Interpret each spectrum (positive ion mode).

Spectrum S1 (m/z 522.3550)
86.0970; 22 C5H12N+ / 104.1070; 89 C5H14NO+ / 124.9993; 37 C2H6O4P+ / 166.0620; 10 / 184.0726; 468 C5H15NO4P+ / 258.1097; 27 C8H21NO6P+ / 339.2900; 52 C21H39O3+ loss of C5H14NO4P / 424.3652; 12 / 445.2724; 23 C23H42O6P+ loss of C3H11NO / 504.3463; 364 C26H51NO6P+ loss of H2O
520.6975; 35 / 522.3563; 1000 precursor
Result: LPC 18:1, C26H52NO7P, [M+H]+; lysophosphatidylcholine by its class-specific fragments. Elutes at 102 s.

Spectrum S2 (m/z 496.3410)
60.0829; 16 / 86.0970; 39 C5H12N+ / 104.1070; 141 C5H14NO+ / 124.9995; 72 C2H6O4P+ / 166.0625; 26 C5H13NO3P+ / 184.0727; 595 C5H15NO4P+ / 258.1102; 57 C8H21NO6P+ / 313.2739; 124 C19H37O3+ loss of C5H14NO4P / 419.2559; 50 C21H40O6P+ loss of C3H11NO / 468.3913; 14
478.3287; 611 C24H49NO6P+ loss of H2O / 494.7648; 56 / 496.3391; 1000 precursor
Result: lysophosphatidylcholine; LPC 16:0; C24H50NO7P; [M+H]+. Elutes at 100 s.

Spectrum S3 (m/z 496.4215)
89.0598; 52 / 133.0848; 134 / 177.1111; 78 / 184.0722; 34 / 195.1213; 17 / 239.1476; 21 / 283.1750; 648 C12H27O7+ / 341.3056; 117 / 464.3139; 40 / 479.3929; 175 C26H55O7+ loss of NH3
482.3239; 183 / 496.4211; 1000 precursor
Result: Ion C26H58NO7+, likely [M+NH4]+ of C26H54O7; structure open. (p = 0.96). Elutes at 144 s.
Structure candidates for C26H54O7 [M+NH4]+, most likely first: 3,6,9,12,15,18-Hexaoxadotriacontan-1-ol, CCCCCCCCCCCCCCOCCOCCOCCOCCOCCOCCO, p=0.30; CCCCCCCCCCCCC(C)OCCOCCOCCOCCOCCOCCO (in silico), p=0.07; other, p=0.63

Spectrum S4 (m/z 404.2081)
69.0351; 33 / 93.0701; 31 / 105.0700; 291 C8H9+ / 119.0489; 23 / 121.0645; 317 C8H9O+ / 129.0541; 60 C6H9O3+ / 147.0643; 84 C6H11O4+ / 267.1225; 198 C14H19O5+ loss of C8H11NO / 281.1030; 43 C14H17O6+ loss of C8H13N / 303.1212; 23
369.1671; 42 C22H25O5+ loss of H2O + NH3 / 387.1802; 1000 C22H27O6+ loss of NH3 / 404.2075; 269 precursor
Result: Ion C22H30NO6+, likely [M+NH4]+ of C22H26O6; structure open. (p = 0.99). Elutes at 29 s.
Structure candidates for C22H26O6 [M+NH4]+, most likely first: Cc1ccc(C2OC3COC(c4ccc(C)cc4)OC3C(C(O)CO)O2)cc1, p=0.47; Cc1cccc(C2OC3COC(c4cccc(C)c4)OC3C(C(O)CO)O2)c1, p=0.06; Cc1ccccc1C1OC2COC(c3ccccc3C)OC2C(C(O)CO)O1, p=0.05; Cc1ccc(C2OCC(C3OC(c4ccc(C)cc4)OC3C(O)CO)O2)cc1, p=0.04; other, p=0.38

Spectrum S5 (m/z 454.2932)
57.0718; 22 / 62.0613; 32 / 101.0574; 28 / 124.0145; 21 / 155.0103; 45 C3H8O5P+ / 159.0705; 19 / 159.0963; 16 / 216.0660; 36 / 282.2747; 47 / 282.2909; 18
313.2734; 795 C19H37O3+ loss of C2H8NO4P / 393.2250; 59 / 436.2837; 247 C21H43NO6P+ loss of H2O / 437.3665; 18 / 454.2944; 1000 precursor
Result: lysophosphatidylethanolamine; LPE 16:0; C21H44NO7P; [M+H]+. Branching and the place of the chain on the backbone are not determined. Elutes at 99 s.

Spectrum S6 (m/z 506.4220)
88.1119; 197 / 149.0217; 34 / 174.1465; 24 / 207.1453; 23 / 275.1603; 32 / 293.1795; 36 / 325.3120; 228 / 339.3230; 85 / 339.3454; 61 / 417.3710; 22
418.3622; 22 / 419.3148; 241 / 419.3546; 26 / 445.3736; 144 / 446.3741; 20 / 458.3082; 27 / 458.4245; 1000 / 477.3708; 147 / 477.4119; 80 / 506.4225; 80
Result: No annotation. Elutes at 291 s.

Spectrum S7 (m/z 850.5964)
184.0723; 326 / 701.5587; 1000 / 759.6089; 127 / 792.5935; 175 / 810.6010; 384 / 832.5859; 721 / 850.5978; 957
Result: Not annotated. Elutes at 313 s.

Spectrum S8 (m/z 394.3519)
89.0602; 106 / 133.0851; 202 / 151.0952; 35 / 177.1106; 55 / 191.1777; 62 / 195.1223; 1000 C8H19O5+ loss of C13H29N / 289.2516; 36 / 377.3271; 487 C21H45O5+ loss of NH3 / 394.3511; 283 precursor
Result: Ion C21H48NO5+, likely [M+NH4]+ of C21H44O5; structure open. (p = 0.95). Elutes at 125 s.
Structure candidates for C21H44O5 [M+NH4]+, most likely first: 2-[2-[2-(2-tridecoxyethoxy)ethoxy]ethoxy]ethanol, CCCCCCCCCCCCCOCCOCCOCCOCCO, p=0.26; 2-[2-[2-[2-(11-methyldodecoxy)ethoxy]ethoxy]ethoxy]ethanol, CC(C)CCCCCCCCCCOCCOCCOCCOCCO, p=0.03; other, p=0.71

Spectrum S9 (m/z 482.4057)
89.0603; 77 / 133.0854; 161 / 177.1113; 98 / 195.1205; 25 / 239.1483; 28 / 283.1754; 723 C12H27O7+ loss of C13H29N / 377.0918; 24 / 433.1560; 137 / 465.3795; 244 C25H53O7+ loss of NH3 / 482.4056; 1000 precursor
Result: Ion C25H56NO7+, likely [M+NH4]+ of C25H52O7; structure open. (p = 0.94). Elutes at 122 s.
Structure candidates for C25H52O7 [M+NH4]+, most likely first: CCCCCCCCCCCCCOCCOCCOCCOCCOCCOCCO, p=0.22; CCCCCCCCCCCC(C)OCCOCCOCCOCCOCCOCCO (in silico), p=0.10; other, p=0.68

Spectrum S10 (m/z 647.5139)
184.0726; 551 C5H15NO4P+ / 589.2828; 17 / 619.2949; 156 / 629.5053; 14 / 636.3245; 15 / 636.4476; 48 / 647.5138; 1000 precursor
Result: [M+H]+ of SM 30:1;O2, C35H71N2O6P (rule-based lipid annotation). Elutes at 257 s.

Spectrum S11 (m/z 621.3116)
213.1637; 8 / 215.1428; 22 C15H19O+ / 223.0519; 70 C11H12O3P+ / 241.0622; 12 / 241.1951; 8 / 243.1744; 8 / 271.2063; 51 C19H27O+ / 279.1153; 72 / 297.1252; 11 / 335.1783; 76
397.0616; 24 C17H19O7P2+ / 433.1552; 26 C19H31O7P2+ loss of C14H20 / 453.1243; 120 C21H27O7P2+ loss of C12H24 / 509.1868; 375 C25H35O7P2+ loss of C8H16 / 565.2502; 259 C29H43O7P2+ loss of C4H8 / 619.3355; 9 / 621.3118; 1000 precursor
Result: Ion C33H51O7P2+, likely [M+H]+ of C33H50O7P2; structure open. (p = 0.94). Elutes at 288 s.
Structure candidates for C33H50O7P2 [M+H]+, most likely first: CC(C)(C)c1ccc(OP2OCC3(CO2)COP(=O)(Oc2ccc(C(C)(C)C)cc2C(C)(C)C)OC3)c(C(C)(C)C)c1, p=0.30; CC(C)(C)c1ccc(OP2(=O)OCC3(CO2)COP(=O)(c2ccc(C(C)(C)C)cc2C(C)(C)C)OC3)c(C(C)(C)C)c1 (in silico), p=0.04; other, p=0.66

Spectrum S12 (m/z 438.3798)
89.0600; 112 / 133.0858; 255 / 151.0954; 24 / 177.1122; 63 / 195.1240; 37 / 239.1497; 1000 C10H23O6+ loss of C13H29N / 301.1420; 80 / 314.2083; 30 / 369.3004; 30 / 386.4002; 170
421.3538; 492 C23H49O6+ loss of NH3 / 428.3742; 623 / 435.3819; 98 / 438.3805; 789 precursor
Result: Ion C23H52NO6+, likely [M+NH4]+ of C23H48O6; structure open. (p = 0.93). Elutes at 131 s.
Structure candidates for C23H48O6 [M+NH4]+, most likely first: 2-[2-[2-[2-(2-tridecoxyethoxy)ethoxy]ethoxy]ethoxy]ethanol, CCCCCCCCCCCCCOCCOCCOCCOCCOCCO, p=0.20; CCCCCCCCCCCC(C)OCCOCCOCCOCCOCCO (in silico), p=0.08; CC(C)CC(C)CCCC(C)CCOCCOCCOCCOCCOCCO, p=0.03; other, p=0.69

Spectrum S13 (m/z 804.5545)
184.0731; 187 C5H15NO4P+ / 413.2641; 7 / 414.2694; 8 / 617.4548; 7 / 741.4496; 8 / 742.5414; 9 / 778.5455; 9 / 780.5567; 278 / 800.5551; 99 / 801.9933; 8
804.5550; 1000 precursor
Result: phosphatidylcholine; PC 38:7; C46H78NO8P; [M+H]+. Elutes at 325 s.

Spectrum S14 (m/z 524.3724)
60.0827; 13 / 86.0970; 31 C5H12N+ / 104.1070; 102 C5H14NO+ / 124.9994; 56 C2H6O4P+ / 166.0619; 20 / 184.0725; 483 C5H15NO4P+ / 258.1100; 49 C8H21NO6P+ / 313.2078; 12 / 341.3052; 95 C21H41O3+ loss of C5H14NO4P / 355.2840; 20
447.2879; 43 C23H44O6P+ loss of C3H11NO / 506.3607; 565 C26H53NO6P+ loss of H2O / 522.7074; 56 / 524.3716; 1000 precursor
Result: lysophosphatidylcholine; LPC 18:0; C26H54NO7P; [M+H]+. Elutes at 136 s.

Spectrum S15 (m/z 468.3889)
89.0604; 73 / 133.0858; 170 / 177.1119; 102 / 195.1227; 22 / 239.1496; 24 / 283.1757; 792 C12H27O7+ loss of C12H27N / 313.2734; 39 / 448.3489; 19 / 451.3636; 245 C24H51O7+ loss of NH3 / 454.2953; 55
465.3835; 28 / 468.3904; 1000 precursor
Result: Ion C24H54NO7+, likely [M+NH4]+ of C24H50O7; structure open. (p = 0.98). Elutes at 100 s.
Structure candidates for C24H50O7 [M+NH4]+, most likely first: Hexaethylene glycol monododecyl ether, CCCCCCCCCCCCOCCOCCOCCOCCOCCOCCO, p=0.45; CCCCCCCCCCC(C)OCCOCCOCCOCCOCCOCCO (in silico), p=0.04; CCCCCCCC(CCCC)OCCOCCOCCOCCOCCOCCO, p=0.03; other, p=0.48

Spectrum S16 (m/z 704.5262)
184.0727; 739 C5H15NO4P+ / 683.5510; 21 / 689.5623; 53 / 701.5605; 941 / 704.5250; 1000 precursor
Result: Level 3: PC 30:1 | C38H74NO8P | [M+H]+. Elutes at 320 s.

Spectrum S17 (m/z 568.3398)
104.1059; 26 C5H14NO+ / 124.9988; 13 / 184.0727; 438 C5H15NO4P+ / 502.3315; 20 C26H49NO6P+ loss of C4H2O / 518.3236; 12 / 520.3400; 332 / 550.3287; 62 C30H49NO6P+ loss of H2O / 568.3398; 1000 precursor
Result: LPC 22:6, C30H50NO7P, [M+H]+; lysophosphatidylcholine by its class-specific fragments. Elutes at 68 s.

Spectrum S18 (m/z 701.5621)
184.0727; 521 C5H15NO4P+ / 677.5627; 11 / 683.5474; 12 / 689.5610; 252 / 701.5588; 1000 precursor
Result: sphingomyelin; SM 34:2;O2; C39H77N2O6P; [M+H]+. Elutes at 320 s.

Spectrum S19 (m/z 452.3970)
89.0603; 88 / 133.0856; 254 / 151.0961; 31 / 177.1113; 71 / 195.1224; 25 / 239.1486; 1000 C10H23O6+ / 300.2905; 59 / 435.3685; 344 C24H51O6+ loss of NH3 / 452.3956; 736 precursor
Result: Ion C24H54NO6+, likely [M+NH4]+ of C24H50O6; structure open. (p = 0.98). Elutes at 148 s.
Structure candidates for C24H50O6 [M+NH4]+, most likely first: CCCCCCCCCCCCCCOCCOCCOCCOCCOCCO, p=0.43; CCCCCCCCCCCCC(C)OCCOCCOCCOCCOCCO (in silico), p=0.05; other, p=0.52

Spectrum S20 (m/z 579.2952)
184.0731; 21 / 301.1400; 1000 C16H22NaO4+ / 313.2744; 44 C19H37O3+ / 429.2415; 64 / 455.3371; 116 / 490.3893; 87 / 561.4857; 73 / 579.2949; 138 precursor
Result: Ion formula C32H44NaO8+; adduct and structure open. (p = 0.96). Elutes at 202 s.

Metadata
Method: QTOF positive mode
Run type: pooled QC
Dataset: Metabolomics Workbench ST000681 - GNPS - Retinal tissue knockout to study efflux of cholesterol (AGCA1/G1 double KO - TY and LysM cre)
